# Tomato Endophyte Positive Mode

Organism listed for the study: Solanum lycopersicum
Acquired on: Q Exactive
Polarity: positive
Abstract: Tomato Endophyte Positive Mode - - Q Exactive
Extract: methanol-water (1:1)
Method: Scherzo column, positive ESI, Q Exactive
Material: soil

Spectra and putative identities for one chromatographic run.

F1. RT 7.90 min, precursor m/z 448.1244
86.0602   31 <C4H8NO+>
299.0547   56 <C16H11O6+>
311.0547   13 <C17H11O6+>
314.0656   100 <C16H12NO6+>
323.0551   8 <C18H11O6+>
327.0501   18 <C17H11O7+>
329.0657   63 <C17H13O7+>
368.0771   51 <C19H14NO7+ (C2H8O3 lost)>
394.0928   7 <C21H16NO7+ (3 H2O lost)>
430.1142   21 <C21H20NO9+ (H2O lost)>
Result: Composition C21H22NO10+; not identified further. Likely class: Flavonoids. Estimated probability 1.00.

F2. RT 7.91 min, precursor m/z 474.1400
100.0758   11 <C5H10NO+>
112.0758   100 <C6H10NO+>
118.0864   9 <C5H12NO2+>
130.0864   41 <C6H12NO2+>
299.0547   43 <C16H11O6+>
315.0497   12 <C16H11O7+>
327.0502   14 <C17H11O7+>
329.0657   73 <C17H13O7+>
358.0928   24 <C18H16NO7+>
412.1036   10 <C21H18NO8+ (C2H6O2 lost)>
Result: Composition C23H24NO10+; not identified further. Estimated probability 0.96.

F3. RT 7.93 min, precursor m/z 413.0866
287.0550   18 <C15H11O6+>
299.0547   100 <C16H11O6+>
311.0551   25 <C17H11O6+>
313.0340   27 <C16H9O7+>
327.0502   52 <C17H11O7+ (C4H6O2 lost)>
329.0656   19 <C17H13O7+ (C4H4O2 lost)>
339.0870   39 <C19H15O6+ (C2H2O3 lost)>
367.0820   19 <C20H15O7+ (CH2O2 lost)>
395.0764   53 <C21H15O8+ (H2O lost)>
413.0879   21 <C21H17O9+ precursor>
Result: Ion C21H17O9+, likely [M+H]+ of C21H16O9; structure open. Likely class: Flavonoids. Estimated probability 0.91.

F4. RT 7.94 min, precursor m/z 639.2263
95.0104   3 <C3H4NaO2+>
113.0209   3 <C3H6NaO3+>
185.0423   7 <C6H10NaO5+>
203.0529   2 <C6H12NaO6+>
205.0475   21 <C9H10NaO4+>
233.0788   5 <C11H14NaO4+>
250.0814   14 <C11H15NaO5+•>
395.1310   2 <C17H24NaO9+>
411.1269   2 <C17H24NaO10+>
639.2269   100 <C28H40NaO15+ precursor>
Result: Ion C28H40NaO15+, likely [M+Na]+ of C28H40O15; structure open. Estimated probability 0.94.

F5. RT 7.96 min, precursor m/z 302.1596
72.0448   18 <C3H6NO+>
72.0812   4 <C4H10N+>
85.0286   4
86.0966   4
90.0551   100 <C3H8NO2+>
95.0129   16 <C5H3O2+>
98.0965   57 <C6H12N+>
169.0499   6 <C8H9O4+>
284.1493   19 <C14H22NO5+ (H2O lost)>
302.1592   18 <C14H24NO6+ precursor>
Result: Ion C14H24NO6+, likely [M+H]+ of C14H23NO6; structure open. Estimated probability 0.77.

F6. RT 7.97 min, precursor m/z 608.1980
86.0603   23 <C4H8NO+>
100.0758   46 <C5H10NO+>
299.0547   56 <C16H11O6+>
314.0657   100 <C16H12NO6+>
327.0501   23 <C17H11O7+>
328.0816   57 <C17H14NO6+>
329.0648   25 <C17H13O7+>
368.0768   23 <C19H14NO7+>
413.0876   45 <C21H17O9+>
430.1142   28 <C21H20NO9+>
Result: Ion C28H34NO14+, likely [M+H]+ of C28H33NO14; structure open. Estimated probability 0.93.

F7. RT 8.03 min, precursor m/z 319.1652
81.0701   3
130.0653   12 <C9H8N+>
156.0685   5
157.0763   45 <C10H9N2+>
158.0602   3
185.0713   3
203.0817   56 <C11H11N2O2+>
257.1286   24 <C15H17N2O2+ (C2H6O2 lost)>
301.1543   100 <C17H21N2O3+ (H2O lost)>
319.1650   12 <C17H23N2O4+ precursor>
Result: Ion C17H23N2O4+, likely [M+H]+ of C17H22N2O4; structure open. Estimated probability 0.77.

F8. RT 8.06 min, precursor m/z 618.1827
83.0494   6 <C5H7O+>
86.0602   24 <C4H8NO+>
129.0547   9 <C6H9O3+>
299.0548   28 <C16H11O6+>
311.0547   6 <C17H11O6+>
314.0657   100 <C16H12NO6+>
327.0501   13 <C17H11O7+>
329.0657   23 <C17H13O7+>
368.0771   26 <C19H14NO7+>
430.1140   26 <C21H20NO9+>
Result: Composition C29H32NO14+; not identified further. Another ion of the same compound would help confirm this. Estimated probability 0.96.

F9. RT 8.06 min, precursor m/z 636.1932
86.0602   25 <C4H8NO+>
299.0548   38 <C16H11O6+>
311.0548   9 <C17H11O6+>
314.0657   100 <C16H12NO6+>
327.0499   15 <C17H11O7+>
329.0657   39 <C17H13O7+>
345.0608   10 <C17H13O8+>
368.0771   38 <C19H14NO7+>
413.0874   9 <C21H17O9+>
430.1139   45 <C21H20NO9+>
Result: Ion C29H34NO15+, likely [M+H]+ of C29H33NO15; structure open. Estimated probability 0.98.

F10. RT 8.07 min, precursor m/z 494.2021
121.0649   18 <C8H9O+>
149.0599   35 <C9H9O2+>
163.0392   24 <C9H7O3+>
167.0705   23 <C9H11O3+>
177.0548   31 <C10H9O3+>
181.0861   20 <C10H13O3+>
192.0783   15 <C11H12O3+•>
209.0811   94 <C11H13O4+>
210.0889   18 <C11H14O4+•>
223.0605   100 <C11H11O5+>
Result: Ion C24H32NO10+, likely [M+NH4]+ of C24H28O10; structure open. Estimated probability 0.96.
Ranked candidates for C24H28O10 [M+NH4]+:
- COc1cc(C(=O)C(COC(C)=O)Oc2c(OC)cc(C)cc2OC)cc(OC)c1OC(C)=O: 8%
- COc1cc(C(OC(C)=O)C(C)Oc2c(OC)cc(C=CC(=O)O)cc2OC)cc(OC)c1O (in silico): 4%
- none of these: 88%

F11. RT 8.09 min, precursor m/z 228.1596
81.0702   31 <C6H9+>
91.0543   29 <C7H7+>
95.0493   29 <C6H7O+>
133.1014   29 <C10H13+ (C2H9NO3 lost)>
155.0580   42
170.0814   70 <C8H12NO3+ (C4H10 lost)>
175.1120   34 <C12H15O+ (2 H2O + NH3 lost)>
192.1384   62 <C12H18NO+ (2 H2O lost)>
210.1491   100 <C12H20NO2+ (H2O lost)>
228.1593   98 <C12H22NO3+ precursor>
Result: Ion C12H22NO3+, likely [M+H]+ of C12H21NO3; structure open. Estimated probability 0.72.

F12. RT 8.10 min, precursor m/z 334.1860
87.0806   19 <C5H11O+>
90.0551   16 <C3H8NO2+>
98.0966   30 <C6H12N+>
158.0451   15 <C6H8NO4+>
220.0972   17 <C12H14NO3+>
238.1077   15 <C12H16NO4+ (C3H12O3 lost)>
284.1491   16 <C14H22NO5+ (CH6O2 lost)>
302.1594   14 <C14H24NO6+ (CH4O lost)>
316.1754   18 <C15H26NO6+ (H2O lost)>
334.1862   100 <C15H28NO7+ precursor>
Result: Best ion formula, uncertain: C15H28NO7+. Estimated probability 0.61.

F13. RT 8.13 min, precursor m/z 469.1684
127.0755   22 <C7H11O2+>
128.0789   5
155.0705   8 <C8H11O3+>
183.0654   20 <C9H11O4+>
184.0688   7
185.0422   6 <C6H10NaO5+>
232.0710   22 <C11H13NaO4+•>
259.0784   5 <C9H16NaO7+>
438.1502   4 <C19H27NaO10+•>
469.1685   100 <C20H30NaO11+ precursor>
Result: Ion C20H30NaO11+, likely [M+Na]+ of C20H30O11; structure open. Estimated probability 1.00.
Ranked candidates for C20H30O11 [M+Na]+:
- COc1cc(C=CCO)cc(OC)c1OC(CO)COC1OC(CO)C(O)C(O)C1O: 49%
- none of these: 51%

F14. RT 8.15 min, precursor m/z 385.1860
85.0286   28 <C4H5O2+>
121.0649   15 <C8H9O+>
121.1012   14 <C9H13+>
137.0962   14 <C9H13O+>
149.0963   100 <C10H13O+>
159.1170   15 <C12H15+>
187.1119   48 <C13H15O+>
205.1225   59 <C13H17O2+>
223.1331   59 <C13H19O3+>
253.0758   23
Result: Ion C19H29O8+, likely [M+H]+ of C19H28O8; structure open. Estimated probability 0.86.

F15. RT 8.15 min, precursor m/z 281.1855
122.0601   12 <C7H8NO+>
136.0758   4
149.0838   3
188.1071   3
190.1228   4
206.1178   4
208.1334   4
236.1283   13 <C13H18NO3+ (C2H7N lost)>
264.1594   100 <C15H22NO3+ (NH3 lost)>
281.1857   19 <C15H25N2O3+ precursor>
Result: Composition C15H25N2O3+; not identified further. Estimated probability 0.96.

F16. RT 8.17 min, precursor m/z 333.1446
226.1102   3
227.1181   8 <C14H15N2O+>
228.1031   3
255.1131   10 <C15H15N2O2+ (C2H6O3 lost)>
270.0997   11 <C15H14N2O3+•>
272.1153   12 <C15H16N2O3+•>
273.1236   6 <C15H17N2O3+ (C2H4O2 lost)>
283.1079   6 <C16H15N2O3+ (CH6O2 lost)>
301.1179   100 <C16H17N2O4+ (CH4O lost)>
333.1442   19 <C17H21N2O5+ precursor>
Result: Ion C17H21N2O5+, likely [M+H]+ of C17H20N2O5; structure open. Estimated probability 0.87.

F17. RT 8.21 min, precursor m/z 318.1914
81.0701   6 <C6H9+>
86.0602   58 <C4H8NO+>
100.0758   8 <C5H10NO+>
104.0708   7 <C4H10NO2+>
123.1170   10 <C9H15+>
132.0657   100 <C5H10NO3+>
193.1227   5 <C12H17O2+>
211.1332   10 <C12H19O3+>
254.1752   6 <C14H24NO3+ (CH2O2 + H2O lost)>
318.1911   8 <C15H28NO6+ precursor>
Result: Ion C15H28NO6+, likely [M+H]+ of C15H27NO6; structure open. Estimated probability 0.92.

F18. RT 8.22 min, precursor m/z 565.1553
295.0598   99 <C17H11O5+>
307.0598   66 <C18H11O5+>
321.0758   50 <C19H13O5+>
325.0706   96 <C18H13O6+>
337.0707   66 <C19H13O6+>
349.0711   68
379.0817   100
391.0817   56
409.0921   61
427.1032   51 <C22H19O9+>
Result: Neutral formula C26H28O14 ([M+H]+); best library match Isoschaftoside, SMILES O=c1cc(-c2ccc(O)cc2)oc2c(C3OC(CO)C(O)C(O)C3O)c(O)c(C3OCC(O)C(O)C3O)c(O)c12. Could also be Schaftoside (O=c1cc(-c2ccc(O)cc2)oc2c(C3OCC(O)C(O)C3O)c(O)c(C3OC(CO)C(O)C(O)C3O)c(O)c12). Class: Phenylpropanoids and polyketides / Flavonoids.

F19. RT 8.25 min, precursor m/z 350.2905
81.0702   14 <C6H9+>
93.0701   6 <C7H9+>
95.0857   11 <C7H11+>
109.1013   6 <C8H13+>
278.2478   17 <C18H32NO+ (H8O4 lost)>
296.2583   23 <C18H34NO2+ (3 H2O lost)>
314.2688   20 <C18H36NO3+ (2 H2O lost)>
332.1880   7
332.2798   49 <C18H38NO4+ (H2O lost)>
350.2910   100 <C18H40NO5+ precursor>
Result: Ion C18H40NO5+, likely [M+H]+ of C18H39NO5; structure open. Estimated probability 0.97.

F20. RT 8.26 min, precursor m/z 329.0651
137.0236   2 <C7H5O3+>
149.0236   2 <C8H5O3+>
167.0342   4 <C8H7O4+>
195.0291   3 <C9H7O5+>
283.0601   11 <C16H11O5+ (CH2O2 lost)>
286.0472   3 <C15H10O6+•>
299.0547   5 <C16H11O6+ (CH2O lost)>
300.0626   12 <C16H12O6+•>
311.0547   8 <C17H11O6+ (H2O lost)>
329.0658   100 <C17H13O7+ precursor>
Result: Composition C17H13O7+; not identified further. Estimated probability 0.98.

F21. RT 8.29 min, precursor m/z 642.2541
161.0599   43 <C10H9O2+>
193.0862   44 <C11H13O3+>
227.0707   31 <C14H11O3+>
249.0914   28 <C17H13O2+>
263.0704   27 <C17H11O3+>
286.0834   27 <C16H14O5+•>
287.0913   65 <C16H15O5+>
293.0808   26 <C18H13O4+>
339.0870   100 <C19H15O6+>
353.1025   36 <C20H17O6+>
Result: Ion C33H40NO12+, likely [M+NH4]+ of C33H36O12; structure open. Estimated probability 0.95.

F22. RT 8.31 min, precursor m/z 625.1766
313.0704   100 <C17H13O6+>
339.0867   14 <C19H15O6+>
343.0820   76 <C18H15O7+>
353.1031   14 <C20H17O6+>
367.0818   48 <C20H15O7+>
379.0826   10
397.0926   32 <C21H17O8+>
409.0924   23
427.1031   24 <C22H19O9+>
445.1137   34 <C22H21O10+>
Result: Composition C28H33O16+; not identified further. Likely class: Flavonoids. Estimated probability 1.00.

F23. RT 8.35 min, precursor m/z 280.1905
70.0655   23 <C4H8N+>
101.0963   25 <C6H13O+>
145.0650   8 <C10H9O+>
163.0756   7 <C10H11O2+>
164.0709   34 <C9H10NO2+>
180.1023   13 <C10H14NO2+>
234.1492   18 <C14H20NO2+ (C2H6O lost)>
250.1805   12 <C15H24NO2+ (CH2O lost)>
262.1802   8 <C16H24NO2+ (H2O lost)>
280.1906   100 <C16H26NO3+ precursor>
Result: Best ion formula, uncertain: C16H26NO3+. Estimated probability 0.78.

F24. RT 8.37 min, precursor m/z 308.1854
70.0655   3 <C4H8N+>
81.0702   3 <C6H9+>
84.0446   4 <C4H6NO+>
133.1012   3 <C10H13+>
156.0656   2 <C7H10NO3+>
161.0961   2 <C11H13O+>
179.0943   3 <C10H13NO2+•>
262.1802   3 <C16H24NO2+ (CH2O2 lost)>
290.1750   11 <C17H24NO3+ (H2O lost)>
308.1855   100 <C17H26NO4+ precursor>
Result: Ion C17H26NO4+, likely [M+H]+ of C17H25NO4; structure open. Estimated probability 0.72.
Ranked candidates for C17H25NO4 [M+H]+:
- CC(C)C1C2C(=O)OC1C13OCCN1CC1CCC2(O)C13C: 8%
- CC1OC2C(C)C(=O)OC2C1C1CCCCN2C(=O)CCC12: 5%
- none of these: 87%

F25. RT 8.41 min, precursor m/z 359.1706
85.0286   8 <C4H5O2+>
107.0857   26 <C8H11+>
119.0857   4 <C9H11+>
121.1013   5 <C9H13+>
133.1014   14 <C10H13+>
151.1119   7 <C10H15O+>
161.0963   6 <C11H13O+>
167.1069   17 <C10H15O2+>
179.1069   17 <C11H15O2+>
197.1175   100 <C11H17O3+>
Result: Ion C17H27O8+, likely [M+H]+ of C17H26O8; structure open. Estimated probability 0.99.

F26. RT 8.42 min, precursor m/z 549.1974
85.0286   29 <C4H5O2+>
249.0912   24 <C17H13O2+>
277.0858   25 <C18H13O3+>
307.0961   33 <C19H15O4+>
309.1111   21 <C19H17O4+>
321.1118   35 <C20H17O4+>
339.1234   52 <C20H19O5+>
357.1339   24 <C20H21O6+>
369.1342   100 <C21H21O6+>
371.1494   30 <C21H23O6+>
Result: Composition C27H33O12+; not identified further. Estimated probability 0.98.

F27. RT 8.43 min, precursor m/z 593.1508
299.0548   100 <C16H11O6+>
323.0552   24 <C18H11O6+>
325.0705   22 <C18H13O6+>
329.0657   34 <C17H13O7+>
339.0874   22 <C19H15O6+>
367.0819   28 <C20H15O7+>
369.0612   28
395.0768   52 <C21H15O8+>
413.0875   95 <C21H17O9+>
431.0983   21 <C21H19O10+>
Result: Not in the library, but it fragments like a known compound (O=c1cc(-c2ccc(O)c(O)c2)oc2c(C3OC(CO)C(O)C(O)C3OC3OC(CO)C(O)C(O)C3O)c(O)cc(O)c12) offset by -18.0106 = -H2O. (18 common, 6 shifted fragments) Ion formula C27H29O15+. The link is tentative.

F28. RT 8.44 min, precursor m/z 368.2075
134.0623   5
203.0950   4
262.1804   4 <C16H24NO2+>
270.1490   9 <C17H20NO2+ (C2H10O4 lost)>
280.1908   20 <C16H26NO3+ (C3H4O3 lost)>
288.1596   10 <C17H22NO3+ (C2H8O3 lost)>
304.1902   4 <C18H26NO3+ (CH2O2 + H2O lost)>
332.1859   44 <C19H26NO4+ (2 H2O lost)>
350.1971   82 <C19H28NO5+ (H2O lost)>
368.2073   100 <C19H30NO6+ precursor>
Result: Ion C19H30NO6+, likely [M+H]+ of C19H29NO6; structure open. Estimated probability 0.94.

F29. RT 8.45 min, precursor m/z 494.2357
93.0337   13 <C6H5O+>
106.0415   16 <C7H6O+•>
121.0650   27 <C8H9O+>
136.0620   17
149.0600   47 <C9H9O2+>
153.0913   15 <C9H13O2+>
177.0550   30 <C10H9O3+>
181.0862   28 <C10H13O3+>
209.0813   100 <C11H13O4+>
362.2197   27
Result: Ion C25H36NO9+, likely [M+NH4]+ of C25H32O9; structure open. Estimated probability 0.96.
Ranked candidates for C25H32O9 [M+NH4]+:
- COc1cc(C(OC(C)=O)C(C)Oc2c(OC)cc(C=CCO)cc2OC)cc(OC)c1OC: 12%
- none of these: 88%

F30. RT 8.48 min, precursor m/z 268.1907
108.0809   7 <C7H10N+>
136.0620   18
150.1279   10 <C10H16N+>
151.1359   6
176.0709   5
196.0970   6 <C10H14NO3+ (C5H12 lost)>
222.0764   6
224.1650   100 <C13H22NO2+ (C2H4O lost)>
226.1804   4 <C13H24NO2+ (C2H2O lost)>
268.1909   52 <C15H26NO3+ precursor>
Result: Composition C15H26NO3+; not identified further. Estimated probability 0.96.

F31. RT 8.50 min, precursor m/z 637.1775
111.0443   18 <C6H7O2+>
129.0548   35
299.0548   87 <C16H11O6+>
329.0658   100 <C17H13O7+>
353.0663   47 <C19H13O7+>
383.0769   32 <C20H15O8+>
395.0768   22 <C21H15O8+>
413.0876   24 <C21H17O9+>
431.0981   37 <C21H19O10+>
449.1086   37 <C21H21O11+>
Result: Level 3: related to the [M+H]+ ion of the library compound, O=c1cc(-c2ccc(O)c(O)c2)oc2c(C3OC(CO)C(O)C(O)C3OC3OC(CO)C(O)C(O)C3O)c(O)cc(O)c12, with +C2H2 (+26.0157 Da). 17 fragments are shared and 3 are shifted. Likely C29H32O16, observed as [M+H]+. The formula is firmer than the structure.

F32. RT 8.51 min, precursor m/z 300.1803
80.0498   8 <C5H6N+>
81.0702   8 <C6H9+>
95.0856   8 <C7H11+>
108.0810   5 <C7H10N+>
133.1013   5 <C10H13+>
161.1329   5 <C12H17+>
236.1649   34 <C14H22NO2+ (CH2O2 + H2O lost)>
254.1753   100 <C14H24NO3+ (CH2O2 lost)>
282.1696   7 <C15H24NO4+ (H2O lost)>
300.1801   34 <C15H26NO5+ precursor>
Result: Composition C15H26NO5+; not identified further. Estimated probability 0.99.

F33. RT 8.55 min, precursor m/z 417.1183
287.0549   17 <C15H11O6+>
299.0547   100 <C16H11O6+>
313.0701   38 <C17H13O6+>
325.0707   22 <C18H13O6+ (C3H8O3 lost)>
337.0707   50 <C19H13O6+ (C2H8O3 lost)>
339.0868   20 <C19H15O6+ (C2H6O3 lost)>
343.0819   22 <C18H15O7+ (C3H6O2 lost)>
355.0818   30 <C19H15O7+ (C2H6O2 lost)>
381.0974   41 <C21H17O7+ (2 H2O lost)>
399.1078   46 <C21H19O8+ (H2O lost)>
Result: Composition C21H21O9+; not identified further. Likely class: Flavonoids. Estimated probability 1.00.

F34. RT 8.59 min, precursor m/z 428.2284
72.0448   19 <C3H6NO+>
81.0701   9 <C6H9+>
90.0551   100 <C3H8NO2+>
95.0129   15 <C5H3O2+>
118.0500   19 <C4H8NO3+>
206.1541   9 <C13H20NO+>
224.1649   34 <C13H22NO2+>
247.1331   15 <C15H19O3+>
410.2178   22 <C21H32NO7+ (H2O lost)>
428.2258   21 <C21H34NO8+ precursor>
Result: Best ion formula, uncertain: C21H34NO8+. Estimated probability 0.76.

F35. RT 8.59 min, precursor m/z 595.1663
71.0495   22 <C4H7O+>
85.0286   31 <C4H5O2+>
287.0550   100 <C15H11O6+>
299.0547   61 <C16H11O6+>
313.0698   36 <C17H13O6+>
329.0657   83 <C17H13O7+>
353.0662   45 <C19H13O7+>
379.0818   60
397.0924   34 <C21H17O8+>
413.0876   21 <C21H17O9+>
Result: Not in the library, but it fragments like isovitexin 2''-O-rhamnoside (CC1OC(OC2C(c3c(O)cc4oc(-c5ccc(O)cc5)cc(=O)c4c3O)OC(CO)C(O)C2O)C(O)C(O)C1O) offset by +15.9949 = +O. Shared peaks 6, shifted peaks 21. Likely C27H30O15, observed as [M+H]+. Treat the relationship as a lead only.

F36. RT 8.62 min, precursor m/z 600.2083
121.0649   22 <C8H9O+>
149.0600   43 <C9H9O2+>
153.0184   29 <C7H5O4+>
167.0705   26 <C9H11O3+>
177.0549   35 <C10H9O3+>
181.0862   25 <C10H13O3+>
209.0812   100 <C11H13O4+>
210.0890   34 <C11H14O4+•>
241.0498   24 <C14H9O4+>
329.0657   57 <C17H13O7+>
Result: Ion C30H34NO12+, likely [M+NH4]+ of C30H30O12; structure open. Estimated probability 0.91.
Ranked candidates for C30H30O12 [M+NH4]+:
- COc1cc(C(OC)C(COC(C)=O)Oc2c(OC)cc(-c3cc(=O)c4c(O)cc(O)cc4o3)cc2OC)ccc1O: 11%
- none of these: 89%

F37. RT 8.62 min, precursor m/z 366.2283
124.0758   39 <C7H10NO+>
152.1073   3 <C9H14NO+>
230.1543   14 <C15H20NO+>
248.1647   23 <C15H22NO2+>
276.1591   8 <C16H22NO3+ (C4H10O2 lost)>
322.2018   4 <C18H28NO4+ (C2H4O lost)>
322.2375   42 <C19H32NO3+ (CO2 lost)>
338.1965   13 <C18H28NO5+ (C2H4 lost)>
348.1812   7
366.2276   100 <C20H32NO5+ precursor>
Result: Best formula C20H31NO5 as [M+H]+; not identified further.

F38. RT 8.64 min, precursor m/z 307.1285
81.0701   11 <C6H9+>
95.0857   8 <C7H11+>
103.0391   8 <C4H7O3+>
123.1170   10 <C9H15+>
127.0392   8 <C6H7O3+>
178.0865   11 <C10H12NO2+>
247.1081   12 <C13H15N2O3+ (C2H4O2 lost)>
265.1184   15 <C13H17N2O4+ (C2H2O lost)>
289.1181   15 <C15H17N2O4+ (H2O lost)>
307.1286   100 <C15H19N2O5+ precursor>
Result: Ion C15H19N2O5+, likely [M+H]+ of C15H18N2O5; structure open. Estimated probability 0.72.
